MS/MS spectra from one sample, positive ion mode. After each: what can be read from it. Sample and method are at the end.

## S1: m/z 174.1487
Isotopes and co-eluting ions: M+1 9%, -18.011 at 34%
174.1489	100	C9H20NO2+ precursor
156.1384	18	C9H18NO+ (loss of H2O)
98.0969	16	C6H12N+ (loss of C3H8O2)
116.1072	8	C6H14NO+ (loss of C3H6O)
59.0499	3	C3H7O+ (loss of C6H13NO)
146.0599	2
138.1276	2	C9H16N+ (loss of 2 H2O)
81.0704	2	C6H9+ (loss of C3H11NO2)
114.0914	2	C6H12NO+ (loss of C3H8O)
70.0657	1	C4H8N+ (loss of C5H12O2)
69.0707	1	C5H9+ (loss of C4H11NO2)
86.0604	1	C4H8NO+ (loss of C5H12O)
93.0706	1	C7H9+ (loss of C2H11NO2)
74.0607	1
132.1019	1
110.1044	1
85.9598	1
Assignment: Composition C9H20NO2+; not identified further. (p = 1.00). Eluted at 2.0 min. CE 35.
Chance of each structure: 0.30 Triisopropanolamine, CC(O)CN(CC(C)O)CC(C)O as [M+H-H2O]+; 0.14 1-(2,6-dimethylmorpholin-4-yl)propan-2-ol, CC(O)CN1CC(C)OC(C)C1 as [M+H]+; 0.56 something else

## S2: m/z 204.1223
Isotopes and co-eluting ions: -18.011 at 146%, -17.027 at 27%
123.0807	100	C8H11O+ (loss of CH7NO3)
187.0969	47	C9H15O4+ (loss of NH3)
169.0859	40	C9H13O3+ (loss of H2O + NH3)
141.0912	38	C8H13O2+ (loss of CH5NO2)
144.1021	37	C7H14NO2+ (loss of C2H4O2)
151.0758	32	C9H11O2+ (loss of 2 H2O + NH3)
109.0652	31	C7H9O+ (loss of C2H9NO3)
86.0972	28	C5H12N+ (loss of C4H6O4)
81.0706	28	C6H9+ (loss of C3H9NO4)
158.1178	26	C8H16NO2+ (loss of CH2O2)
95.0861	26	C7H11+ (loss of C2H7NO4)
98.0969	25	C6H12N+ (loss of C3H6O4)
187.1425	22
169.1224	21
83.0497	21	C5H7O+ (loss of C4H11NO3)
123.1173	20
133.0322	17
109.1019	15	C8H13+ (loss of CH5NO4)
133.1015	13
151.1128	12
158.1057	11
122.1055	10
186.1127	10	C9H16NO3+ (loss of H2O)
88.0760	10	C4H10NO+ (loss of C5H8O3)
116.1076	10	C6H14NO+ (loss of C3H4O3)
136.0626	8
65.0956	7
Assignment: Composition C9H18NO4+; not identified further. (p = 0.99). Eluted at 2.1 min. CE 35.

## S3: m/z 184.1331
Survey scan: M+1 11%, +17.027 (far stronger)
121.1013	100	C9H13+ (loss of CH5NO2)
139.1118	57	C9H15O+ (loss of CH3NO)
184.1333	55	C10H18NO2+ precursor
138.1277	49	C9H16N+ (loss of CH2O2)
97.1016	46	C7H13+ (loss of C3H5NO2)
93.0704	38	C7H9+ (loss of C3H9NO2)
81.0704	26	C6H9+ (loss of C4H9NO2)
69.0705	25	C5H9+ (loss of C5H9NO2)
156.1386	24	C9H18NO+ (loss of CO)
149.0959	17	C10H13O+ (loss of H2O + NH3)
100.0761	16	C5H10NO+ (loss of C5H8O)
79.0547	16	C6H7+ (loss of C4H11NO2)
107.0857	15	C8H11+ (loss of C2H7NO2)
97.0652	15	C6H9O+ (loss of C4H9NO)
95.0859	14	C7H11+ (loss of C3H7NO2)
111.1169	13	C8H15+ (loss of C2H3NO2)
86.0608	11	C4H8NO+ (loss of C6H10O)
131.0858	10	C10H11+ (loss of 2 H2O + NH3)
166.1230	10	C10H16NO+ (loss of H2O)
83.0499	9	C5H7O+ (loss of C5H11NO)
114.1280	6	C7H16N+ (loss of C3H2O2)
167.1066	6	C10H15O2+ (loss of NH3)
67.0551	6	C5H7+ (loss of C5H11NO2)
166.0502	5
83.0862	4	C6H11+ (loss of C4H7NO2)
114.0917	4	C6H12NO+ (loss of C4H6O)
154.0623	4
149.1330	4
71.0862	4
148.0395	3
57.0706	3
55.0551	3
82.0656	3
Assignment: Composition C10H18NO2+; not identified further. (p = 1.00). Eluted at 2.1 min. CE 35.

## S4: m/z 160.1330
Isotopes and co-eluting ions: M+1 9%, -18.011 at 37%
98.0969	100	C6H12N+ (loss of C2H6O2)
144.1020	74	C7H14NO2+ (loss of CH4)
116.1073	72	C6H14NO+ (loss of C2H4O)
134.1182	11	C6H16NO2+ (loss of C2H2)
126.0920	6	C7H12NO+ (loss of CH6O)
91.0150	4
70.0660	4
Assignment: Composition C8H18NO2+; not identified further. (p = 1.00). Eluted at 2.1 min. CE 35.

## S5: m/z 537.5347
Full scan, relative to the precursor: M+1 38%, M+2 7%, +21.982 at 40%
256.2634	100	C16H34NO+
97.1017	6	C7H13+
83.0861	5	C6H11+
69.0706	4
95.0860	4
111.1172	4
135.1169	4
121.1014	3
247.2423	3
282.2784	3
114.0917	3
109.1016	2
149.1326	2
81.0705	2
100.0761	2
71.0862	2
265.2526	2
88.0762	2
125.0963	2
97.0652	2
111.0807	2
107.0859	2
102.0917	2
163.1481	2
128.1071	1
139.1118	1
57.0706	1
256.2061	1
123.1171	1
85.1018	1
93.0702	1
86.0606	1
125.1327	1
153.1278	1
177.1640	1
Assignment: Composition C34H69N2O2+; not identified further. Likely class: Fatty Acyls. (p = 0.90). Eluted at 2.1 min. CE 35.

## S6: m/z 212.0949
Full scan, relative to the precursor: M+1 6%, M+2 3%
212.0950	100	C7H18NO4S+ precursor
90.0919	8	C4H12NO+ (loss of C3H6O3S)
123.0112	6	C3H7O3S+ (loss of C4H11NO)
168.0690	4	C5H14NO3S+ (loss of C2H4O)
89.0602	2	C4H9O2+ (loss of C3H9NO2S)
72.0815	2	C4H10N+ (loss of C3H8O4S)
133.0858	1	C6H13O3+ (loss of CH5NOS)
149.1325	1
93.0702	1	C7H9+ (loss of H9NO4S)
195.1229	1
81.0704	1	C6H9+ (loss of CH9NO4S)
58.0660	1	C3H8N+ (loss of C4H10O4S)
141.0217	1	C3H9O4S+ (loss of C4H9N)
Assignment: Composition C7H18NO4S+; not identified further. Likely class: Organic sulfonic acids and derivatives. (p = 1.00). Eluted at 2.1 min. CE 35.

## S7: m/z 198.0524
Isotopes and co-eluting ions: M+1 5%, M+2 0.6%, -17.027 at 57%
181.0260	100	C5H10O5P+ (loss of NH3)
180.9628	2
83.0497	2
181.0521	1
Assignment: Composition C5H13NO5P+; not identified further. Likely class: Organic phosphoric acids and derivatives. (p = 0.98). Eluted at 2.2 min. CE 35.
Chance of each structure for C5H9O5P [M+NH4]+: 0.27 O=P12OCC(CO)(CO1)CO2; 0.73 something else

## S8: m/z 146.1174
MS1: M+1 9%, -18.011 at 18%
83.0861	100	C6H11+ (loss of CH5NO2)
111.0807	52	C7H11O+ (loss of H2O + NH3)
69.0706	24	C5H9+ (loss of C2H7NO2)
128.1071	23	C7H14NO+ (loss of H2O)
129.0913	23	C7H13O2+ (loss of NH3)
118.0653	23
86.0970	12	C5H12N+ (loss of C2H4O2)
93.0704	11	C7H9+ (loss of 2 H2O + NH3)
100.0673	8
146.1177	7	C7H16NO2+ precursor
86.0607	6	C4H8NO+ (loss of C3H8O)
55.0550	6	C4H7+ (loss of C3H9NO2)
85.1017	5	C6H13+ (loss of CH3NO2)
67.0550	3
100.0762	3
98.0965	2
55.0189	2
103.1174	2
Assignment: Composition C7H16NO2+; not identified further. (p = 1.00). Eluted at 2.3 min. CE 35.

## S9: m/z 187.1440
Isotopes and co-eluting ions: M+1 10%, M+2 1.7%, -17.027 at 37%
170.1175	100	C9H16NO2+ (loss of NH3)
125.0962	23	C8H13O+ (loss of CH6N2O)
142.1227	19	C8H16NO+ (loss of CH3NO)
135.0804	19
153.0909	18
107.0859	17	C8H11+ (loss of CH8N2O2)
97.1016	14	C7H13+ (loss of C2H6N2O2)
152.1067	9	C9H14NO+ (loss of H2O + NH3)
124.1123	8	C8H14N+ (loss of CH5NO2)
83.0861	6	C6H11+ (loss of C3H8N2O2)
171.1017	3
79.0548	2
93.0703	2
81.0705	2
109.1016	2
123.0806	2
67.0550	2
170.1764	1
100.1124	1
88.0218	1
170.0928	1
187.1446	1	C9H19N2O2+ precursor
57.0708	1
Assignment: Composition C9H19N2O2+; not identified further. (p = 1.00). Eluted at 2.3 min. CE 35.
Chance of each structure for C9H18N2O2 [M+H]+: 0.37 nonanediamide, NC(=O)CCCCCCCC(N)=O; 0.63 something else

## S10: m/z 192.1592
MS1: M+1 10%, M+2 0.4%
174.1489	100	C9H20NO2+ (loss of H2O)
192.1594	97	C9H22NO3+ precursor
156.1383	26	C9H18NO+ (loss of 2 H2O)
98.0968	22	C6H12N+ (loss of C3H10O3)
116.1072	13	C6H14NO+ (loss of C3H8O2)
114.0916	3	C6H12NO+ (loss of C3H10O2)
59.0498	3	C3H7O+ (loss of C6H15NO2)
134.1176	2
138.1277	2	C9H16N+ (loss of 3 H2O)
81.0704	2	C6H9+ (loss of C3H13NO3)
174.1178	1
174.2107	1
174.1726	1
174.0947	1
70.0658	1
Assignment: Level 2: Triisopropanolamine | C9H21NO3 | [M+H]+ | CC(O)CN(CC(C)O)CC(C)O Regioisomers cannot be ruled out by MS2. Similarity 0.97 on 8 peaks. Eluted at 2.3 min. CE 35.

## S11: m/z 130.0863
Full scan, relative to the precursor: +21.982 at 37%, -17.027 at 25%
130.0862	100	C6H12NO2+ precursor
112.0760	65	C6H10NO+ (loss of H2O)
70.0658	60	C4H8N+ (loss of C2H4O2)
85.0653	18	C5H9O+ (loss of CH3NO)
88.0764	16	C4H10NO+ (loss of C2H2O)
84.0452	15	C4H6NO+ (loss of C2H6O)
113.0603	12	C6H9O2+ (loss of NH3)
67.0549	11	C5H7+ (loss of CH5NO2)
84.0816	10	C5H10N+ (loss of CH2O2)
Assignment: Composition C6H12NO2+; not identified further. (p = 1.00). Eluted at 2.4 min. CE 35.

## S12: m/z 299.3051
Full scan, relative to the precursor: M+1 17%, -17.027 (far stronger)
97.1016	100	C7H13+
83.0861	98	C6H11+
69.0706	78	C5H9+
282.2789	77	C18H36NO+ (loss of NH3)
135.1168	59	C10H15+ (loss of C8H24N2O)
111.1172	57	C8H15+ (loss of C10H24N2O)
95.0859	57	C7H11+
121.1014	48	C9H13+ (loss of C9H26N2O)
114.0915	47	C6H12NO+ (loss of C12H27N)
247.2421	46
149.1324	45	C11H17+ (loss of C7H22N2O)
81.0705	44	C6H9+
100.0760	42	C5H10NO+ (loss of C13H29N)
111.0808	41	C7H11O+ (loss of C11H28N2)
109.1016	35	C8H13+ (loss of C10H26N2O)
71.0861	33	C5H11+
97.0652	32	C6H9O+
128.1069	30	C7H14NO+ (loss of C11H25N)
265.2520	29
125.0962	28	C8H13O+ (loss of C10H26N2)
57.0708	26	C4H9+
107.0858	26	C8H11+ (loss of C10H28N2O)
163.1479	25	C12H19+ (loss of C6H20N2O)
136.0620	24
123.1171	22	C9H15+ (loss of C9H24N2O)
93.0704	21	C7H9+
85.1015	20	C6H13+
139.1117	20	C9H15O+ (loss of C9H24N2)
125.1324	17	C9H17+ (loss of C9H22N2O)
86.0606	17	C4H8NO+
67.0549	17	C5H7+
177.1638	17
142.1221	16	C8H16NO+ (loss of C10H23N)
153.1268	16
191.1798	15
165.1644	12
Assignment: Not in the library, but it fragments like FA 18:1 amide offset by +17.0265 = +H3N. That gives C18H39N2O+. Likely change: ammonia added, most simply the ammonium adduct of the same compound. Eluted at 2.4 min. CE 35.

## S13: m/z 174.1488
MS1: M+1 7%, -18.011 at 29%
174.1489	100	C9H20NO2+ precursor
156.1382	17	C9H18NO+ (loss of H2O)
98.0968	16	C6H12N+ (loss of C3H8O2)
116.1072	8	C6H14NO+ (loss of C3H6O)
146.0598	4
59.0499	3	C3H7O+ (loss of C6H13NO)
114.0917	3	C6H12NO+ (loss of C3H8O)
157.1054	2
139.0755	2
140.0791	2
156.1022	2
138.1277	2	C9H16N+ (loss of 2 H2O)
93.0704	2	C7H9+ (loss of C2H11NO2)
81.0704	2	C6H9+ (loss of C3H11NO2)
86.0603	2	C4H8NO+ (loss of C5H12O)
69.0706	1	C5H9+ (loss of C4H11NO2)
86.0969	1	C5H12N+ (loss of C4H8O2)
128.1074	1	C7H14NO+ (loss of C2H6O)
97.0651	1	C6H9O+ (loss of C3H11NO)
129.1106	1
111.0808	1	C7H11O+ (loss of C2H9NO)
70.0656	1	C4H8N+ (loss of C5H12O2)
58.0657	1	C3H8N+ (loss of C6H12O2)
132.1019	1	C6H14NO2+ (loss of C3H6)
74.0606	1	C3H8NO+ (loss of C6H12O)
104.0530	1
83.0860	1	C6H11+ (loss of C3H9NO2)
139.1115	1	C9H15O+ (loss of H2O + NH3)
121.0657	1
97.1017	1	C7H13+ (loss of C2H7NO2)
139.0951	1
124.0609	1
96.0811	1
112.0835	1
95.0859	1
58.0533	1
Assignment: Composition C9H20NO2+; not identified further. (p = 1.00). Eluted at 2.4 min. CE 35.
Chance of each structure: 0.30 Triisopropanolamine, CC(O)CN(CC(C)O)CC(C)O as [M+H-H2O]+; 0.14 1-(2,6-dimethylmorpholin-4-yl)propan-2-ol, CC(O)CN1CC(C)OC(C)C1 as [M+H]+; 0.56 something else

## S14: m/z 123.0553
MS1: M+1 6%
123.0554	100	C6H7N2O+ precursor
80.0500	7	C5H6N+ (loss of HNCO)
96.0448	2	C5H6NO+ (loss of HCN)
106.0290	1	C6H4NO+ (loss of NH3)
Assignment: C6H6N2O, seen as [M+H]+; assigned to Nicotinamide, NC(=O)c1cccnc1. Likely class: Pyridines and derivatives. (p = 0.91). Eluted at 2.5 min. CE 35.
Chance of each structure for C6H6N2O [M+H]+: 0.91 Nicotinamide, NC(=O)c1cccnc1; 0.09 something else

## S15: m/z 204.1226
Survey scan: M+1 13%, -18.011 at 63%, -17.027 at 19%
90.0556	100	C3H8NO2+ (loss of C6H10O2)
123.0806	60	C8H11O+ (loss of CH7NO3)
141.0911	58	C8H13O2+ (loss of CH5NO2)
169.0866	39	C9H13O3+ (loss of H2O + NH3)
95.0863	37	C7H11+ (loss of C2H7NO4)
187.0967	36	C9H15O4+ (loss of NH3)
159.1023	35	C8H15O3+ (loss of CH3NO)
83.0500	35	C5H7O+ (loss of C4H11NO3)
86.0972	33	C5H12N+ (loss of C4H6O4)
151.0758	31	C9H11O2+ (loss of 2 H2O + NH3)
102.0922	27	C5H12NO+ (loss of C4H6O3)
158.1174	25	C8H16NO2+ (loss of CH2O2)
109.0654	21	C7H9O+ (loss of C2H9NO3)
115.0759	19	C6H11O2+ (loss of C3H7NO2)
73.0655	15	C4H9O+ (loss of C5H9NO3)
69.0706	15	C5H9+ (loss of C4H9NO4)
204.1234	14	C9H18NO4+ precursor
103.0955	13
81.0707	13	C6H9+ (loss of C3H9NO4)
97.0652	13	C6H9O+ (loss of C3H9NO3)
110.0604	12	C6H8NO+ (loss of C3H10O3)
187.1410	12
76.0400	11	C2H6NO2+ (loss of C7H12O2)
77.9906	10
68.8979	10
72.0819	10	C4H10N+ (loss of C5H8O4)
Assignment: Composition C9H18NO4+; not identified further. (p = 0.99). Eluted at 2.5 min. CE 35.

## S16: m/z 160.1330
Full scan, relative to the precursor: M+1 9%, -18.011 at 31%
98.0968	100	C6H12N+ (loss of C2H6O2)
144.1018	69	C7H14NO2+ (loss of CH4)
116.1072	47	C6H14NO+ (loss of C2H4O)
134.1178	12	C6H16NO2+ (loss of C2H2)
144.1386	11
144.0910	11
126.0914	8	C7H12NO+ (loss of CH6O)
66.9936	6
89.0210	6
70.9321	5
61.0860	5
125.9687	5
Assignment: Composition C8H18NO2+; not identified further. (p = 1.00). Eluted at 2.5 min. CE 35.

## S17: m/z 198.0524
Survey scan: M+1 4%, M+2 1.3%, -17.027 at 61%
181.0261	100	C5H10O5P+ (loss of NH3)
83.0498	2
180.9628	2
180.9941	1
Assignment: Composition C5H13NO5P+; not identified further. Likely class: Organic phosphoric acids and derivatives. (p = 0.98). Eluted at 2.7 min. CE 35.
Chance of each structure for C5H9O5P [M+NH4]+: 0.27 O=P12OCC(CO)(CO1)CO2; 0.73 something else

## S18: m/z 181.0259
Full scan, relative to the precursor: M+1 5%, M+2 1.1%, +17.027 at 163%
181.0260	100	C5H10O5P+ precursor
83.0497	11	C5H7O+ (loss of H3PO4)
151.0155	5	C4H8O4P+ (loss of CH2O)
98.9846	5	H4O4P+ (loss of C5H6O)
71.0498	2	C4H7O+ (loss of CH3O4P)
97.0052	1	CH6O3P+ (loss of C4H4O2)
136.9999	1	C3H6O4P+ (loss of C2H4O)
65.0394	1	C5H5+ (loss of H5O5P)
110.9842	1	CH4O4P+ (loss of C4H6O)
Assignment: Composition C5H10O5P+; not identified further. (p = 0.96). Eluted at 2.7 min. CE 35.
Chance of each structure for C5H9O5P [M+H]+: 0.31 O=P12OCC(CO)(CO1)CO2; 0.06 O=P1(O)OCC2(COC2)CO1 (in silico); 0.63 something else

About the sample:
Source: Mus musculus
Acquired on: Thermo Q Exactive Orbitrap
Genotype: Akita diabetic dam
Time: embryonic day 12
Material: fetal heart
Treatment: 13C-glucose infusion of dam for 3 hours
Health: diabetic pregnancy (hyperglycemic)
This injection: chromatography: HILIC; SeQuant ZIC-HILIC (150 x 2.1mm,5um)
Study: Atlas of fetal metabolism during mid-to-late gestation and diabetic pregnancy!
